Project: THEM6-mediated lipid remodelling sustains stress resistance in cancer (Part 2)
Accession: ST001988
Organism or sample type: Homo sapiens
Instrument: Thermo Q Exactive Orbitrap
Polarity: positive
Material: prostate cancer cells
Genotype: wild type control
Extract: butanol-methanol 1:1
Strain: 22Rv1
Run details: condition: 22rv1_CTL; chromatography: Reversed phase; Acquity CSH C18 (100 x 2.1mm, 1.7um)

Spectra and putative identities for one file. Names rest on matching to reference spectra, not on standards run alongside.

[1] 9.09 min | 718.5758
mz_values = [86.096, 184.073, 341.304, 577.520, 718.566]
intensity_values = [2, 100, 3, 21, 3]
annotation = ["", "C5H15NO4P+", "", "C37H69O4+", ""]
Result: C40H81NO7P+; most likely C40H80NO7P as [M+H]+. No structure assigned. Class: Glycerophospholipids.

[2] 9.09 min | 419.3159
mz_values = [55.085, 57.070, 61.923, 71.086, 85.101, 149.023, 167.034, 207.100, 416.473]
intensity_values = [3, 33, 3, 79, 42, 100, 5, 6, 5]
annotation = ["", "C4H9+", "", "C5H11+", "C6H13+", "C8H5O3+", "C8H7O4+", "", ""]
Result: Best formula C26H42O4 as [M+H]+; not identified further.

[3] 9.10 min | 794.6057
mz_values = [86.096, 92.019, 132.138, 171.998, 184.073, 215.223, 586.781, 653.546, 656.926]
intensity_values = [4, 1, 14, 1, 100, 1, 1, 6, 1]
annotation = ["C5H12N+", "", "C7H18NO+", "", "C5H15NO4P+", "", "", "C36H78O7P+", ""]
Result: Level 3: PC O-38:5 | C46H84NO7P | [M+H]+.

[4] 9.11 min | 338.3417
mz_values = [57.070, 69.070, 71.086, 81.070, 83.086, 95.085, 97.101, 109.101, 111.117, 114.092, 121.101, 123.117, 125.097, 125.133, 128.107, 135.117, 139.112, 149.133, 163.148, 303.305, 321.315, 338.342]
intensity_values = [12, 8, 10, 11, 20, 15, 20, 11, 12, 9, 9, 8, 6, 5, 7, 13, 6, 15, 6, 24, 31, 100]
annotation = ["C4H9+", "C5H9+", "C5H11+", "C6H9+", "C6H11+", "C7H11+", "C7H13+", "C8H13+", "C8H15+", "C6H12NO+", "C9H13+", "C9H15+", "C8H13O+", "C9H17+", "C7H14NO+", "C10H15+", "C9H15O+", "C11H17+", "C12H19+", "C22H39+", "C22H41O+", "precursor"]
Result: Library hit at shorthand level: FA 22:1 amide | C22H43NO | [M+H]+. Compound class: fatty acid amide.

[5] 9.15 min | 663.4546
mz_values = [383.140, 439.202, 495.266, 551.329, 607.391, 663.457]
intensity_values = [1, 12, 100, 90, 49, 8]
annotation = ["C22H24O4P+", "C26H32O4P+", "C30H40O4P+", "C34H48O4P+", "C38H56O4P+", "precursor"]
Result: Neutral formula C42H63O4P ([M+H]+); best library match Tris(2,4-di-tert-butylphenyl)phosphate, SMILES CC(C)(C)c1cc(C(C)(C)C)ccc1OP(=O)(Oc1ccc(C(C)(C)C)cc1C(C)(C)C)Oc1ccc(C(C)(C)C)cc1C(C)(C)C. Belongs to Organic acids and derivatives > Organic phosphoric acids and derivatives.

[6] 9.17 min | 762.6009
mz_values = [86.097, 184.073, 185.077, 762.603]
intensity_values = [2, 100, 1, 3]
annotation = ["", "C5H15NO4P+", "", "precursor"]
Result: C42H85NO8P+; most likely C42H84NO8P as [M+H]+. No structure assigned. Class: Glycerophospholipids.

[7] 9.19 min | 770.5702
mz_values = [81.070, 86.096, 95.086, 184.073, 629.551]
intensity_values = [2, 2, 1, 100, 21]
annotation = ["", "", "", "C5H15NO4P+", "C41H73O4+"]
Result: Ion formula C43H81NO8P+; adduct and structure open. Class: Glycerophospholipids.

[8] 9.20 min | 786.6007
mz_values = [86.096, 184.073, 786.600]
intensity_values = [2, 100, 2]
annotation = ["", "C5H15NO4P+", "precursor"]
Result: Ion formula C44H85NO8P+; adduct and structure open. Class: Glycerophospholipids.

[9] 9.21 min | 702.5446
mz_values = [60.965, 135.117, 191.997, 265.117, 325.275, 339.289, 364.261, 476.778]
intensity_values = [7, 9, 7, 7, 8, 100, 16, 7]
annotation = ["", "C10H15+", "", "", "C20H37O3+", "C21H39O3+", "C18H39NO4P+", ""]
Result: C39H77NO7P+; most likely C39H76NO7P as [M+H]+. No structure assigned. Class: Glycerophospholipids.

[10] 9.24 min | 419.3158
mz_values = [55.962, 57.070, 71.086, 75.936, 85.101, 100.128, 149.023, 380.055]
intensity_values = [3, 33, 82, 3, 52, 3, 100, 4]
annotation = ["", "C4H9+", "C5H11+", "", "C6H13+", "", "C8H5O3+", ""]
Result: C26H43O4+ fits the precursor and fragments; [M+H]+ of C26H42O4. Structure not assigned.

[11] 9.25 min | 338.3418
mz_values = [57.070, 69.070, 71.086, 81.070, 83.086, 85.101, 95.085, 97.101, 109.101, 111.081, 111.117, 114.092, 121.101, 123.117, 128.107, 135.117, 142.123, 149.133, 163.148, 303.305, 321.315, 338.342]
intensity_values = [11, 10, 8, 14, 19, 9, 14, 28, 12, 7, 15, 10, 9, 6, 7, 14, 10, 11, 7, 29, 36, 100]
annotation = ["C4H9+", "C5H9+", "C5H11+", "C6H9+", "C6H11+", "C6H13+", "C7H11+", "C7H13+", "C8H13+", "C7H11O+", "C8H15+", "C6H12NO+", "C9H13+", "C9H15+", "C7H14NO+", "C10H15+", "C8H16NO+", "C11H17+", "C12H19+", "C22H39+", "C22H41O+", "precursor"]
Result: C22H43NO, seen as [M+H]+: FA 22:1 amide.

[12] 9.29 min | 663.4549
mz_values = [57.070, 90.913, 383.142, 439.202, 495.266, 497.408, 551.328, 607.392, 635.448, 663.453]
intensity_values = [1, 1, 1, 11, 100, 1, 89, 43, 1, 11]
annotation = ["", "", "C22H24O4P+", "C26H32O4P+", "C30H40O4P+", "", "C34H48O4P+", "C38H56O4P+", "", "precursor"]
Result: Tris(2,4-di-tert-butylphenyl)phosphate, C42H63O4P, [M+H]+, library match (level 2). SMILES CC(C)(C)c1cc(C(C)(C)C)ccc1OP(=O)(Oc1ccc(C(C)(C)C)cc1C(C)(C)C)Oc1ccc(C(C)(C)C)cc1C(C)(C)C

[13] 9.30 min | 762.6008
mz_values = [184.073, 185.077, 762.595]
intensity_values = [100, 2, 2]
annotation = ["C5H15NO4P+", "", "precursor"]
Result: C42H85NO8P+; most likely C42H84NO8P as [M+H]+. No structure assigned. Class: Glycerophospholipids.

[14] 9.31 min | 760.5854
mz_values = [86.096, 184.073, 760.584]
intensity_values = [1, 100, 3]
annotation = ["", "C5H15NO4P+", "precursor"]
Result: C42H83NO8P+; most likely C42H82NO8P as [M+H]+. No structure assigned. Class: Glycerophospholipids.

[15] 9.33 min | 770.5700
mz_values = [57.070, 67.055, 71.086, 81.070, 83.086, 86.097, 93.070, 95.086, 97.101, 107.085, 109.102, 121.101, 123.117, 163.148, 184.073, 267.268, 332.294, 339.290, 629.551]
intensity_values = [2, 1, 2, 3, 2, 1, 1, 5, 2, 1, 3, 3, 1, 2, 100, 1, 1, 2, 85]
annotation = ["", "", "", "", "", "", "", "C7H11+", "", "", "", "", "", "", "C5H15NO4P+", "", "", "", "C41H73O4+"]
Result: Ion formula C43H81NO8P+; adduct and structure open. Class: Glycerophospholipids.

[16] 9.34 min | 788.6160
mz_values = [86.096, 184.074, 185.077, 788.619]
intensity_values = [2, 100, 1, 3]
annotation = ["", "C5H15NO4P+", "", "precursor"]
Result: C44H87NO8P+; most likely C44H86NO8P as [M+H]+. No structure assigned.

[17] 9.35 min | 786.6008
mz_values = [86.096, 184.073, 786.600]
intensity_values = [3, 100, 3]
annotation = ["", "C5H15NO4P+", "precursor"]
Result: Ion formula C44H85NO8P+; adduct and structure open. Class: Glycerophospholipids.

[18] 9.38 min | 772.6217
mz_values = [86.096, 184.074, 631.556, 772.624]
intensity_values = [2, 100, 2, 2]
annotation = ["", "C5H15NO4P+", "", "precursor"]
Result: [M+H]+ of PC O-36:2, C44H86NO7P.

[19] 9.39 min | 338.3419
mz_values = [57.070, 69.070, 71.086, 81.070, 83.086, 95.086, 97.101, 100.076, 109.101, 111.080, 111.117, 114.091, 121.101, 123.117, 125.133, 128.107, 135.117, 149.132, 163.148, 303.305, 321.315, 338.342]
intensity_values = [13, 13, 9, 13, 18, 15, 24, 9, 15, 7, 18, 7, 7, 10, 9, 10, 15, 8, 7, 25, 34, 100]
annotation = ["C4H9+", "C5H9+", "C5H11+", "C6H9+", "C6H11+", "C7H11+", "C7H13+", "C5H10NO+", "C8H13+", "C7H11O+", "C8H15+", "C6H12NO+", "C9H13+", "C9H15+", "C9H17+", "C7H14NO+", "C10H15+", "C11H17+", "C12H19+", "C22H39+", "C22H41O+", "precursor"]
Result: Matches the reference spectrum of FA 22:1 amide: C22H43NO, ion [M+H]+.

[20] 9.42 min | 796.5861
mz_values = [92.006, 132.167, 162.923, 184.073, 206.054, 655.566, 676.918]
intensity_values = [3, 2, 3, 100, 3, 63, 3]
annotation = ["", "", "", "C5H15NO4P+", "", "C43H75O4+", ""]
Result: Ion formula C45H83NO8P+; adduct and structure open. Class: Glycerophospholipids.

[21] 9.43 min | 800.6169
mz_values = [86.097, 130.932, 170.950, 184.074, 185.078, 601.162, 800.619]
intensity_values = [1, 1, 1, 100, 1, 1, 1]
annotation = ["", "", "", "C5H15NO4P+", "", "", "precursor"]
Result: Ion formula C45H87NO8P+; adduct and structure open. Class: Glycerophospholipids.

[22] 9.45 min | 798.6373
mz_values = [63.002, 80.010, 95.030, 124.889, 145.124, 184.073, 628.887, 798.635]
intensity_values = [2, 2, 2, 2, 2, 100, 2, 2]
annotation = ["", "", "", "", "", "C5H15NO4P+", "", "precursor"]
Result: Lipid: PC O-38:3 (C46H88NO7P, [M+H]+).

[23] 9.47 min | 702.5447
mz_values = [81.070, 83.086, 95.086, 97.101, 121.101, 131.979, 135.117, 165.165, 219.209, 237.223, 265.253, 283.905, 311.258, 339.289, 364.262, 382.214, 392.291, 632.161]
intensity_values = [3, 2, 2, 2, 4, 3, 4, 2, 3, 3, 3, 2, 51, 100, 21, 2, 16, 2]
annotation = ["", "", "", "", "C9H13+", "", "C10H15+", "", "", "", "", "", "C19H35O3+", "C21H39O3+", "C18H39NO4P+", "", "C20H43NO4P+", ""]
Result: C39H77NO7P+; most likely C39H76NO7P as [M+H]+. No structure assigned.

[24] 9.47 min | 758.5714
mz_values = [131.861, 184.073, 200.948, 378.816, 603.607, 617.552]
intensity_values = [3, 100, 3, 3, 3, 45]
annotation = ["", "C5H15NO4P+", "", "", "", "C40H73O4+"]
Result: Ion formula C42H81NO8P+; adduct and structure open. Class: Glycerophospholipids.

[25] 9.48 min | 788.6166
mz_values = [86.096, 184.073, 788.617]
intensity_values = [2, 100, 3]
annotation = ["", "C5H15NO4P+", "precursor"]
Result: [M+H]+ of PC 36:1, C44H86NO8P.
